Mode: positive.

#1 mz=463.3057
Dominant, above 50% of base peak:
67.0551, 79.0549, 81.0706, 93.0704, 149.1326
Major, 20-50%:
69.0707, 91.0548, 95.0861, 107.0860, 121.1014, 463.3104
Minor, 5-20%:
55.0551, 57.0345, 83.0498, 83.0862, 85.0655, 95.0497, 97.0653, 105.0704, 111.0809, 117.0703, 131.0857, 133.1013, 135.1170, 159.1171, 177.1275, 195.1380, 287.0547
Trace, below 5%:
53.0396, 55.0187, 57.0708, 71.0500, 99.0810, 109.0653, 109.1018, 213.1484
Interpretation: Composition C27H43O6+; not identified further. CE 27.5.
Annotated peaks: 463.3104: C27H43O6+ precursor | 213.1484: C12H21O3+ | 195.1380: C12H19O2+ | 177.1275: C12H17O+ | 159.1171: C12H15+ | 149.1326: C11H17+ | 135.1170: C10H15+ | 133.1013: C10H13+ | 131.0857: C10H11+ | 121.1014: C9H13+ | 117.0703: C9H9+ | 111.0809: C7H11O+ | 109.1018: C8H13+ | 109.0653: C7H9O+ | 107.0860: C8H11+ | 105.0704: C8H9+ | 99.0810: C6H11O+ | 97.0653: C6H9O+ | 95.0861: C7H11+ | 95.0497: C6H7O+ | 93.0704: C7H9+ | 91.0548: C7H7+ | 85.0655: C5H9O+ | 83.0862: C6H11+ | 83.0498: C5H7O+ | 81.0706: C6H9+ | 79.0549: C6H7+ | 71.0500: C4H7O+ | 69.0707: C5H9+ | 67.0551: C5H7+ | 57.0708: C4H9+ | 57.0345: C3H5O+ | 55.0551: C4H7+ | 55.0187: C3H3O+ | 53.0396: C4H5+

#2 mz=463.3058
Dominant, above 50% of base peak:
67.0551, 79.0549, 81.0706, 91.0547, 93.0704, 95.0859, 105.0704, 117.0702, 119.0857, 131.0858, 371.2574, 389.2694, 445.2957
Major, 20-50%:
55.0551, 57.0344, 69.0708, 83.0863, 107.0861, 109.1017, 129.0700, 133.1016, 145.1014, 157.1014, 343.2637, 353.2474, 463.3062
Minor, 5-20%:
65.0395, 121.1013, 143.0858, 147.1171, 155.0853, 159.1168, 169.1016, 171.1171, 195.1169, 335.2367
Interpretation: Composition C27H43O6+; not identified further. CE 27.5.
Annotated peaks: 463.3062: C27H43O6+ precursor | 445.2957: C27H41O5+ (loss of H2O) | 389.2694: C24H37O4+ (loss of C3H6O2) | 353.2474: C24H33O2+ (loss of C3H10O4) | 343.2637: C23H35O2+ (loss of C4H8O4) | 335.2367: C24H31O+ (loss of C3H12O5) | 195.1169: C15H15+ | 171.1171: C13H15+ | 169.1016: C13H13+ | 159.1168: C12H15+ | 157.1014: C12H13+ | 155.0853: C12H11+ | 147.1171: C11H15+ | 145.1014: C11H13+ | 143.0858: C11H11+ | 133.1016: C10H13+ | 131.0858: C10H11+ | 129.0700: C10H9+ | 121.1013: C9H13+ | 119.0857: C9H11+ | 117.0702: C9H9+ | 109.1017: C8H13+ | 107.0861: C8H11+ | 105.0704: C8H9+ | 95.0859: C7H11+ | 93.0704: C7H9+ | 91.0547: C7H7+ | 83.0863: C6H11+ | 81.0706: C6H9+ | 79.0549: C6H7+ | 69.0708: C5H9+ | 67.0551: C5H7+ | 65.0395: C5H5+ | 57.0344: C3H5O+ | 55.0551: C4H7+

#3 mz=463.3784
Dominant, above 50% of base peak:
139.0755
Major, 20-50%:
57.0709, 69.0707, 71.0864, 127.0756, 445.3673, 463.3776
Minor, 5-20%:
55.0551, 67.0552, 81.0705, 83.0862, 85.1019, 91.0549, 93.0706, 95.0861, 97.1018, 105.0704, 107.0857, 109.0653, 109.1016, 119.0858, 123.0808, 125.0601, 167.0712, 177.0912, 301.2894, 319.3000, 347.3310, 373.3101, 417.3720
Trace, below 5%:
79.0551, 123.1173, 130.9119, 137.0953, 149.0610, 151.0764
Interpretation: Composition C29H51O4+; not identified further. CE 27.5.
Annotated peaks: 463.3776: C29H51O4+ precursor | 445.3673: C29H49O3+ (loss of H2O) | 417.3720: C28H49O2+ (loss of CH2O2) | 373.3101: C25H41O2+ (loss of C4H10O2) | 347.3310: C24H43O+ (loss of C5H8O3) | 319.3000: C22H39O+ (loss of C7H12O3) | 301.2894: C22H37+ (loss of C7H14O4) | 177.0912: C11H13O2+ | 167.0712: C9H11O3+ | 151.0764: C9H11O2+ | 139.0755: C8H11O2+ | 137.0953: C9H13O+ | 127.0756: C7H11O2+ | 125.0601: C7H9O2+ | 123.1173: C9H15+ | 123.0808: C8H11O+ | 119.0858: C9H11+ | 109.1016: C8H13+ | 109.0653: C7H9O+ | 107.0857: C8H11+ | 105.0704: C8H9+ | 97.1018: C7H13+ | 95.0861: C7H11+ | 93.0706: C7H9+ | 91.0549: C7H7+ | 85.1019: C6H13+ | 83.0862: C6H11+ | 81.0705: C6H9+ | 79.0551: C6H7+ | 71.0864: C5H11+ | 69.0707: C5H9+ | 67.0552: C5H7+ | 57.0709: C4H9+ | 55.0551: C4H7+

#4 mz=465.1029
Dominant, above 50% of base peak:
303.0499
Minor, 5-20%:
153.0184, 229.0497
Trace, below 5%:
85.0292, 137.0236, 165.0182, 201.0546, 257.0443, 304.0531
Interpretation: Composition C21H21O12+; not identified further. Class: Flavonoids. CE 27.5.
Annotated peaks: 303.0499: C15H11O7+ (loss of C6H10O5) | 229.0497: C13H9O4+ | 153.0184: C7H5O4+ | 137.0236: C7H5O3+

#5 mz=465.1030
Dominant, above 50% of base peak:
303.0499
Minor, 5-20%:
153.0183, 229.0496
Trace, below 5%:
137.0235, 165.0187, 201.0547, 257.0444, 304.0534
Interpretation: Composition C21H21O12+; not identified further. CE 27.5.
Annotated peaks: 303.0499: C15H11O7+ (loss of C6H10O5) | 229.0496: C13H9O4+ | 153.0183: C7H5O4+ | 137.0235: C7H5O3+

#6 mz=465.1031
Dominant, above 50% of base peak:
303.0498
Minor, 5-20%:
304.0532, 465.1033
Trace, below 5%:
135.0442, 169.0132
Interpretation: Composition C21H21O12+; not identified further. CE 27.5.
Annotated peaks: 465.1033: C21H21O12+ precursor | 303.0498: C15H11O7+ (loss of C6H10O5)

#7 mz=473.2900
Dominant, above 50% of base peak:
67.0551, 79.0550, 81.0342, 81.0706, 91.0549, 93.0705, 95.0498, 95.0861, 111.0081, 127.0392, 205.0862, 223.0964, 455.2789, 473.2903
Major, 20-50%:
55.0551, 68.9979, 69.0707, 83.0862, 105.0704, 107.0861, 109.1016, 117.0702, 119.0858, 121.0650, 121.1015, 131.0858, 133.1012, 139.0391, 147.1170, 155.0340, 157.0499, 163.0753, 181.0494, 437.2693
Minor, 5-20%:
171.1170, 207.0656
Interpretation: Composition C28H41O6+; not identified further. CE 27.5.
Annotated peaks: 473.2903: C28H41O6+ precursor | 455.2789: C28H39O5+ (loss of H2O) | 437.2693: C28H37O4+ (loss of 2 H2O) | 223.0964: C12H15O4+ | 207.0656: C11H11O4+ | 205.0862: C12H13O3+ | 181.0494: C9H9O4+ | 171.1170: C13H15+ | 163.0753: C10H11O2+ | 157.0499: C7H9O4+ | 155.0340: C7H7O4+ | 147.1170: C11H15+ | 139.0391: C7H7O3+ | 133.1012: C10H13+ | 131.0858: C10H11+ | 127.0392: C6H7O3+ | 121.1015: C9H13+ | 121.0650: C8H9O+ | 119.0858: C9H11+ | 117.0702: C9H9+ | 111.0081: C5H3O3+ | 109.1016: C8H13+ | 107.0861: C8H11+ | 105.0704: C8H9+ | 95.0861: C7H11+ | 95.0498: C6H7O+ | 93.0705: C7H9+ | 91.0549: C7H7+ | 83.0862: C6H11+ | 81.0706: C6H9+ | 81.0342: C5H5O+ | 79.0550: C6H7+ | 69.0707: C5H9+ | 68.9979: C3HO2+ | 67.0551: C5H7+ | 55.0551: C4H7+

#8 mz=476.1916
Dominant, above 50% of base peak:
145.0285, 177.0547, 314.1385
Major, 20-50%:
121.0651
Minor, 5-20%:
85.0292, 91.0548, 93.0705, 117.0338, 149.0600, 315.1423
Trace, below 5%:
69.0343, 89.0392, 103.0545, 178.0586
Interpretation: Likely formula C24H29NO9 ([M+H]+, ion C24H30NO9+). CE 27.5.
Annotated peaks: 314.1385: C18H20NO4+ (loss of C6H10O5) | 177.0547: C10H9O3+ | 149.0600: C9H9O2+ | 145.0285: C9H5O2+ | 121.0651: C8H9O+ | 117.0338: C8H5O+ | 103.0545: C8H7+ | 93.0705: C7H9+ | 91.0548: C7H7+ | 89.0392: C7H5+ | 85.0292: C4H5O2+
Candidates for C24H29NO9 [M+H]+, with the chance of each: COc1cc(C=CC(=O)NCCc2ccc(O)cc2)ccc1OC1OC(CO)C(O)C(O)C1O (0.47) | N-feruloyl tyramine-4-O-glucoside, COc1cc(C=CC(=O)NCCc2ccc(OC3OC(CO)C(O)C(O)C3O)cc2)ccc1O (0.30) | none of these (0.23)

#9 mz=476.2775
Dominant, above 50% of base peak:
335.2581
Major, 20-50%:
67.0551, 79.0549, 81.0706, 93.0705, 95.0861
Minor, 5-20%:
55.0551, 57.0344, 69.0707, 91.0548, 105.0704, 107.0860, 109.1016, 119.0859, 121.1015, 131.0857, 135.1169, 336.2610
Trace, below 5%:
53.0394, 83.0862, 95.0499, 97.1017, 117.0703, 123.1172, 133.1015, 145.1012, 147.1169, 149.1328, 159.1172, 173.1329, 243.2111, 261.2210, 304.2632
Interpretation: lysophosphatidylethanolamine; LPE 18:3; C23H42NO7P; [M+H]+. The chain is known only by its carbons and double bonds. CE 27.5.
Annotated peaks: 335.2581: C21H35O3+ (loss of C2H8NO4P) | 135.1169: C10H15+ | 131.0857: C10H11+ | 121.1015: C9H13+ | 119.0859: C9H11+ | 109.1016: C8H13+ | 107.0860: C8H11+ | 105.0704: C8H9+ | 95.0861: C7H11+ | 93.0705: C7H9+ | 91.0548: C7H7+ | 83.0862: C6H11+ | 81.0706: C6H9+ | 79.0549: C6H7+ | 69.0707: C5H9+ | 67.0551: C5H7+ | 57.0344: C3H5O+ | 55.0551: C4H7+

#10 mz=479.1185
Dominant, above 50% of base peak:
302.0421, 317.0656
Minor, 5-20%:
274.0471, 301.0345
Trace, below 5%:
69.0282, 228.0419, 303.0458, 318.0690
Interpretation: Composition C22H23O12+; not identified further. CE 27.5.
Annotated peaks: 317.0656: C16H13O7+ (loss of C6H10O5) | 302.0421: C15H10O7+• | 301.0345: C15H9O7+ (loss of C7H14O5)

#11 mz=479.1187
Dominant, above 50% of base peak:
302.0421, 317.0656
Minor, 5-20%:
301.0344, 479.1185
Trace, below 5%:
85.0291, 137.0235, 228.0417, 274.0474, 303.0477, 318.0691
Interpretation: Composition C22H23O12+; not identified further. Class: Flavonoids. CE 27.5.
Annotated peaks: 479.1185: C22H23O12+ precursor | 317.0656: C16H13O7+ (loss of C6H10O5) | 302.0421: C15H10O7+• | 301.0344: C15H9O7+ (loss of C7H14O5)

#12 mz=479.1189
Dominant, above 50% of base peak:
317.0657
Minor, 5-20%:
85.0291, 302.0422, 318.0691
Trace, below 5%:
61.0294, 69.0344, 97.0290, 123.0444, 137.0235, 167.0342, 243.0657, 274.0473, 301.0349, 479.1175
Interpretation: Composition C22H23O12+; not identified further. Class: Flavonoids. CE 27.5.
Annotated peaks: 479.1175: C22H23O12+ precursor | 317.0657: C16H13O7+ (loss of C6H10O5) | 302.0422: C15H10O7+• | 85.0291: C4H5O2+

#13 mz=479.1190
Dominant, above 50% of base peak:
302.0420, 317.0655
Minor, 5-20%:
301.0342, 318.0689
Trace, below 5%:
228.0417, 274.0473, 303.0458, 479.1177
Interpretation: Composition C22H23O12+; not identified further. Class: Flavonoids. CE 27.5.
Annotated peaks: 479.1177: C22H23O12+ precursor | 317.0655: C16H13O7+ (loss of C6H10O5) | 302.0420: C15H10O7+• | 301.0342: C15H9O7+ (loss of C7H14O5)

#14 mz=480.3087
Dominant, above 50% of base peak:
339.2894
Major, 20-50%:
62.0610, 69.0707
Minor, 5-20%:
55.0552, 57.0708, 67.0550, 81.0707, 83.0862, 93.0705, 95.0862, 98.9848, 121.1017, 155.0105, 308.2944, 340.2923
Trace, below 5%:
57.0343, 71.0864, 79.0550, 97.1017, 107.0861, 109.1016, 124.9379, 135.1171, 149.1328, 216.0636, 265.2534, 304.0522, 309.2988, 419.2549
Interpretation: Lipid: LPE 18:1 (C23H46NO7P, [M+H]+). CE 27.5.
Annotated peaks: 339.2894: C21H39O3+ (loss of C2H8NO4P) | 308.2944: C20H38NO+ (loss of C3H9O6P) | 265.2534: C18H33O+ | 155.0105: C3H8O5P+ | 121.1017: C9H13+ | 109.1016: C8H13+ | 98.9848: H4O4P+ | 97.1017: C7H13+ | 95.0862: C7H11+ | 93.0705: C7H9+ | 83.0862: C6H11+ | 81.0707: C6H9+ | 69.0707: C5H9+ | 67.0550: C5H7+ | 62.0610: C2H8NO+ | 57.0708: C4H9+ | 57.0343: C3H5O+ | 55.0552: C4H7+

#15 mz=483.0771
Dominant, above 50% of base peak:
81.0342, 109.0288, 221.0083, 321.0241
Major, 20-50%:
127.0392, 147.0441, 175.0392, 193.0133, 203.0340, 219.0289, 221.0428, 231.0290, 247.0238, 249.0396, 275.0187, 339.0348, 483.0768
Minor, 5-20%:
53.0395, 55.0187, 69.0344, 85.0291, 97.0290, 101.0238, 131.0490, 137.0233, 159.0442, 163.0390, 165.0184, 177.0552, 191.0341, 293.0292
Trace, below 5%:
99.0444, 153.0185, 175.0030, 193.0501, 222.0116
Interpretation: Composition C20H19O14+; not identified further. CE 27.5.
Annotated peaks: 483.0768: C20H19O14+ precursor | 339.0348: C14H11O10+ (loss of C6H8O4) | 321.0241: C14H9O9+ (loss of C6H10O5) | 293.0292: C13H9O8+ (loss of C7H10O6) | 275.0187: C13H7O7+ | 249.0396: C12H9O6+ | 247.0238: C12H7O6+ | 231.0290: C12H7O5+ | 219.0289: C11H7O5+ | 203.0340: C11H7O4+ | 193.0501: C10H9O4+ | 193.0133: C9H5O5+ | 191.0341: C10H7O4+ | 177.0552: C10H9O3+ | 175.0392: C10H7O3+ | 165.0184: C8H5O4+ | 163.0390: C9H7O3+ | 159.0442: C10H7O2+ | 153.0185: C7H5O4+ | 147.0441: C9H7O2+ | 137.0233: C7H5O3+ | 131.0490: C9H7O+ | 127.0392: C6H7O3+ | 109.0288: C6H5O2+ | 101.0238: C4H5O3+ | 99.0444: C5H7O2+ | 97.0290: C5H5O2+ | 85.0291: C4H5O2+ | 81.0342: C5H5O+ | 69.0344: C4H5O+ | 55.0187: C3H3O+ | 53.0395: C4H5+

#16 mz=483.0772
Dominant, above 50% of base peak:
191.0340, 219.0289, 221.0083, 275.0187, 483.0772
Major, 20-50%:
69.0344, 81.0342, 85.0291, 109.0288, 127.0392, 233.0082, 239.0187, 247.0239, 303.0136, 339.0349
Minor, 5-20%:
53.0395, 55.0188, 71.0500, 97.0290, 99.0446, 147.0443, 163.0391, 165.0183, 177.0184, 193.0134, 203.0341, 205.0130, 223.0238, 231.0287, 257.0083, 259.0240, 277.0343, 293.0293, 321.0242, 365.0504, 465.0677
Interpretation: Composition C20H19O14+; not identified further. CE 27.5.
Annotated peaks: 483.0772: C20H19O14+ precursor | 465.0677: C20H17O13+ (loss of H2O) | 365.0504: C16H13O10+ (loss of C4H6O4) | 339.0349: C14H11O10+ (loss of C6H8O4) | 321.0242: C14H9O9+ (loss of C6H10O5) | 293.0293: C13H9O8+ (loss of C7H10O6) | 277.0343: C13H9O7+ | 275.0187: C13H7O7+ | 259.0240: C13H7O6+ | 247.0239: C12H7O6+ | 239.0187: C10H7O7+ | 231.0287: C12H7O5+ | 223.0238: C10H7O6+ | 219.0289: C11H7O5+ | 203.0341: C11H7O4+ | 193.0134: C9H5O5+ | 191.0340: C10H7O4+ | 177.0184: C9H5O4+ | 165.0183: C8H5O4+ | 163.0391: C9H7O3+ | 147.0443: C9H7O2+ | 127.0392: C6H7O3+ | 109.0288: C6H5O2+ | 99.0446: C5H7O2+ | 97.0290: C5H5O2+ | 85.0291: C4H5O2+ | 81.0342: C5H5O+ | 71.0500: C4H7O+ | 69.0344: C4H5O+ | 55.0188: C3H3O+ | 53.0395: C4H5+

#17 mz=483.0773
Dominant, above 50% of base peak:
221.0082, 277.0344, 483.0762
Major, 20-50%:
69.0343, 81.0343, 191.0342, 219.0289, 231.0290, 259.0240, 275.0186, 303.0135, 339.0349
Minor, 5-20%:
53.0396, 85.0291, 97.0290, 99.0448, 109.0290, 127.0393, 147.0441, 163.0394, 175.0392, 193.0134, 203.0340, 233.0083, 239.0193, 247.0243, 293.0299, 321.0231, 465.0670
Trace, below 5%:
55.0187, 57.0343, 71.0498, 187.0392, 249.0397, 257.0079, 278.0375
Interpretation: Precursor ion composition C20H19O14+; no structure assigned. CE 27.5.
Annotated peaks: 483.0762: C20H19O14+ precursor | 465.0670: C20H17O13+ (loss of H2O) | 339.0349: C14H11O10+ (loss of C6H8O4) | 293.0299: C13H9O8+ (loss of C7H10O6) | 277.0344: C13H9O7+ | 275.0186: C13H7O7+ | 259.0240: C13H7O6+ | 249.0397: C12H9O6+ | 247.0243: C12H7O6+ | 239.0193: C10H7O7+ | 231.0290: C12H7O5+ | 219.0289: C11H7O5+ | 203.0340: C11H7O4+ | 193.0134: C9H5O5+ | 191.0342: C10H7O4+ | 187.0392: C11H7O3+ | 175.0392: C10H7O3+ | 163.0394: C9H7O3+ | 147.0441: C9H7O2+ | 127.0393: C6H7O3+ | 109.0290: C6H5O2+ | 99.0448: C5H7O2+ | 97.0290: C5H5O2+ | 85.0291: C4H5O2+ | 81.0343: C5H5O+ | 71.0498: C4H7O+ | 69.0343: C4H5O+ | 57.0343: C3H5O+ | 55.0187: C3H3O+ | 53.0396: C4H5+

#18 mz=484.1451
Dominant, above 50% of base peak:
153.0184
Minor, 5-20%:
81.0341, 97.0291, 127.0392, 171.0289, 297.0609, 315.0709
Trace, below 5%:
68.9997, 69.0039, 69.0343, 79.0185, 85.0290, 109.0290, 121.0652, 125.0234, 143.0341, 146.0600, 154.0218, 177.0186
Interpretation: Likely formula C21H22O12 ([M+NH4]+, ion C21H26NO12+). Class: Organooxygen compounds. CE 27.5.
Annotated peaks: 315.0709: C13H15O9+ (loss of C8H11NO3) | 297.0609: C13H13O8+ (loss of C8H13NO4) | 171.0289: C7H7O5+ | 153.0184: C7H5O4+ | 143.0341: C6H7O4+ | 127.0392: C6H7O3+ | 109.0290: C6H5O2+ | 97.0291: C5H5O2+ | 81.0341: C5H5O+

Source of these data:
Species named by the depositors: Persicaria chinensis
Acquired on: Q Exactive
Study: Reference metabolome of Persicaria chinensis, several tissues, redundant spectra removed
